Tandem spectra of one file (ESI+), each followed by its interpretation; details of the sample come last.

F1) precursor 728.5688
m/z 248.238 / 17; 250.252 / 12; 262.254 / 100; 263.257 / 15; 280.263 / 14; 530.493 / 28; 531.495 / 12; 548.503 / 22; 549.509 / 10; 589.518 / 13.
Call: Likely formula C41H77NO9 ([M+H]+, ion C41H78NO9+). Likely class: Sphingolipids. Confidence 0.97. Retention 611 s.

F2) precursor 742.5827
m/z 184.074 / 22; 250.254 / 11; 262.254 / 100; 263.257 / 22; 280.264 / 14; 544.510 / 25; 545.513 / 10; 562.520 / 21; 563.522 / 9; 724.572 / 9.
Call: Likely formula C42H79NO9 ([M+H]+, ion C42H80NO9+). Likely class: Sphingolipids. Confidence 0.99. Retention 626 s.

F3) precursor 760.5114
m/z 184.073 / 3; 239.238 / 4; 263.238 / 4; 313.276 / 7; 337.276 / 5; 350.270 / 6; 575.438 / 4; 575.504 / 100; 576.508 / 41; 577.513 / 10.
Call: Level 3: PS 34:2 | C40H74NO10P | [M+H]+. Retention 624 s.

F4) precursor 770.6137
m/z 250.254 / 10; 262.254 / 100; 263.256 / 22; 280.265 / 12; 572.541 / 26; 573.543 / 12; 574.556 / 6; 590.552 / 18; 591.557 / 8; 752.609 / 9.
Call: [M+H]+ of HexCer 38:2;O3, C44H83NO9. Confidence 0.99. Retention 660 s.

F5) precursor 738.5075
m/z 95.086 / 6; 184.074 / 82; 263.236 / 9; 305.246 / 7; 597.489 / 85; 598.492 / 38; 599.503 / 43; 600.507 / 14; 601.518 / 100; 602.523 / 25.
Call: Ion formula C41H73NO8P+; adduct and structure open. Likely class: Glycerophospholipids. Confidence 0.98. Retention 607 s.

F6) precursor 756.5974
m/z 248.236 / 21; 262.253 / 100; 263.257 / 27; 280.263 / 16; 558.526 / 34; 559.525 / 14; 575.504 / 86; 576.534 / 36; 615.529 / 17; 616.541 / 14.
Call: Likely formula C43H81NO9 ([M+H]+, ion C43H82NO9+). Likely class: Sphingolipids. Confidence 0.93. Retention 644 s.

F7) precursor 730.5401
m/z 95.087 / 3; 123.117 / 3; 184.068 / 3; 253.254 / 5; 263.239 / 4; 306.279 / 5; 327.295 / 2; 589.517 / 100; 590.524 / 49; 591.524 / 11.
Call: Lipid: PE 35:2 (C40H76NO8P, [M+H]+). Only the total of carbons and double bonds is known. Retention 619 s.

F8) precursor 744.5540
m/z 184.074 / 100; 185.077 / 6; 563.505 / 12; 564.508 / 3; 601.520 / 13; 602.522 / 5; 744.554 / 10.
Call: Ion formula C41H79NO8P+; adduct and structure open. Likely class: Glycerophospholipids. Confidence 0.99. Retention 613 s.

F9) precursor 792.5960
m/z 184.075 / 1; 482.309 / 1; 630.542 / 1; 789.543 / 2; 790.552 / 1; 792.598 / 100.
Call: ether phosphatidylcholine; PC O-38:6; C46H82NO7P; [M+H]+. Retention 660 s.

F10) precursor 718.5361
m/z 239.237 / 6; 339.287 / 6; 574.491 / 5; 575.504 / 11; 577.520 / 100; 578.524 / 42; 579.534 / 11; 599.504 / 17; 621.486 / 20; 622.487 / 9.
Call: phosphatidylethanolamine; PE 34:1; C39H76NO8P; [M+H]+. Retention 663 s.

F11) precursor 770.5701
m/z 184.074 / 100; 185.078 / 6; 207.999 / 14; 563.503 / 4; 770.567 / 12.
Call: Ion formula C43H81NO8P+; adduct and structure open. Likely class: Glycerophospholipids. Confidence 1.00. Retention 618 s.

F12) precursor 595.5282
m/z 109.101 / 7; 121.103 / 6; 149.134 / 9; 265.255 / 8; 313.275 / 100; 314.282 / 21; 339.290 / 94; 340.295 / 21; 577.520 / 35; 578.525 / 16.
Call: Tentative composition C37H71O5+. Retention 659 s.

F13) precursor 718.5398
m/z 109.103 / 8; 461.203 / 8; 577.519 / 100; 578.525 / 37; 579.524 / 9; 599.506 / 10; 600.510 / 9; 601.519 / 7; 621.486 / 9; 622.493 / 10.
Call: Lipid: PE 34:1 (C39H76NO8P, [M+H]+). Retention 699 s.

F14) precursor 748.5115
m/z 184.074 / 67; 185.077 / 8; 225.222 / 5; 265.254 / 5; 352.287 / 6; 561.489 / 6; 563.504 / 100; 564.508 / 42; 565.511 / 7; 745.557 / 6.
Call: [M+H]+ of PS 33:1, C39H74NO10P (rule-based lipid annotation). Retention 621 s.

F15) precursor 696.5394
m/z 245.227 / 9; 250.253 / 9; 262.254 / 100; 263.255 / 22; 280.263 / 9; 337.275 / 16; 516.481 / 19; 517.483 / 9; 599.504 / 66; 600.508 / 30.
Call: Likely formula C40H73NO8 ([M+H]+, ion C40H74NO8+). Likely class: Sphingolipids. Confidence 0.91. Retention 596 s.

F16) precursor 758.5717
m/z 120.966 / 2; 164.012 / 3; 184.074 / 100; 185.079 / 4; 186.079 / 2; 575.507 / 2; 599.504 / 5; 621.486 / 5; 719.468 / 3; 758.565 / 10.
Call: Fragments are those of a phosphatidylcholine. Mass fits PC 34:2, C42H80NO8P, as [M+H]+. Retention 690 s.

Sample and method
Source given for the study: food metagenome
Instrument: maXis
Preparation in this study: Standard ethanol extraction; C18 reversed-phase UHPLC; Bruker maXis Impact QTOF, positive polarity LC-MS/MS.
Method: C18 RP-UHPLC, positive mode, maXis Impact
Material: taro root
Extract: ethanol
Title: GFOP - Food - Plate20 fruit/veg
Keywords: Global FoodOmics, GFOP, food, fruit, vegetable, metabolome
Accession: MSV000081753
